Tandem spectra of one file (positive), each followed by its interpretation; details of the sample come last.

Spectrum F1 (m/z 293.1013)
197.0592:3[C13H9O2+] 201.0905:7[C13H13O2+] 211.0750:4[C14H11O2+] 213.0906:6[C14H13O2+] 229.0855:25[C14H13O3+] 231.1009:5[C14H15O3+] 239.0696:6[C15H11O3+] 257.0802:100[C15H13O4+] 258.0836:9 275.0908:30[C15H15O5+] 293.1012:4[precursor]
ID: C15H16O6, seen as [M+H]+. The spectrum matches Altenuene, COc1cc(O)c2c(c1)C1=CC(O)C(O)CC1(C)OC2=O (MSI level 2). Eluted at 2.1 min.

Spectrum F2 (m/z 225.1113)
93.0697:9[C7H9+] 119.0852:14[C9H11+] 123.0437:100[C7H7O2+] 137.0959:17[C9H13O+] 147.0802:16[C10H11O+] 149.0594:15[C9H9O2+] 150.0627:10 151.0386:15[C8H7O3+] 163.0724:20 165.0904:29[C10H13O2+] 167.0700:14[C9H11O3+] 183.1012:48[C10H15O3+] 184.0940:13 185.0593:18 206.0895:19 207.0646:19 207.1120:11 225.1091:20[precursor]
ID: C12H17O4+; most likely C12H16O4 as [M+H]+. No structure assigned. Eluted at 2.1 min.

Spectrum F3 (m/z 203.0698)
129.0696:4 157.0644:22[C11H9O+] 185.0592:100[C12H9O2+] 186.0627:8 203.0696:24[precursor]
ID: Ion formula C12H11O3+; adduct and structure open. Eluted at 2.1 min.

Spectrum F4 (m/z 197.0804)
81.0697:25[C6H9+] 105.0696:5[C8H9+] 109.0645:29[C7H9O+] 111.0802:3[C7H11O+] 125.0230:11[C6H5O3+] 125.0594:7[C7H9O2+] 133.0645:8[C9H9O+] 137.0594:73[C8H9O2+] 138.0629:3 139.0386:8[C7H7O3+] 139.0750:5[C8H11O2+] 142.0495:10 151.0749:9[C9H11O2+] 153.0906:21[C9H13O2+] 179.0698:4[C10H11O3+] 180.1013:7 181.0854:11 197.0804:100[precursor]
ID: C10H13O4+; most likely C10H12O4 as [M+H]+. No structure assigned. Eluted at 2.2 min.

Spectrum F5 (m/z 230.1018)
57.0700:22[C4H9+] 85.0646:7[C5H9O+] 95.0853:5[C7H11+] 99.0802:3 100.0391:23[C4H6NO2+] 113.0230:6[C5H5O3+] 123.0802:7[C8H11O+] 128.0340:11[C5H6NO3+] 138.0910:3 141.0907:100[C8H13O2+] 142.0944:4 151.0749:5[C9H11O2+] 166.0859:14[C9H12NO2+] 169.0856:6[C9H13O3+] 184.0964:23[C9H14NO3+] 194.0808:34[C10H12NO3+] 212.0911:20[C10H14NO4+] 230.1025:7[precursor]
ID: Ion formula C10H16NO5+; adduct and structure open. Possibly formed in the source. Eluted at 2.1 min.

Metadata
Organism or sample type: Alternaria
MS platform: Q Exactive
Preparation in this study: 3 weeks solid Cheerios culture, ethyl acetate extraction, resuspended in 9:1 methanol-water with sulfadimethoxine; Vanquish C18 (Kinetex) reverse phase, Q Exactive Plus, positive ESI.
Sample metadata: method: C18 reverse phase, positive ESI, Q Exactive; extract: ethyl acetate; time: 3 weeks; material: fungal culture extract
Title: Chemical and Genetic Fungal Diversity
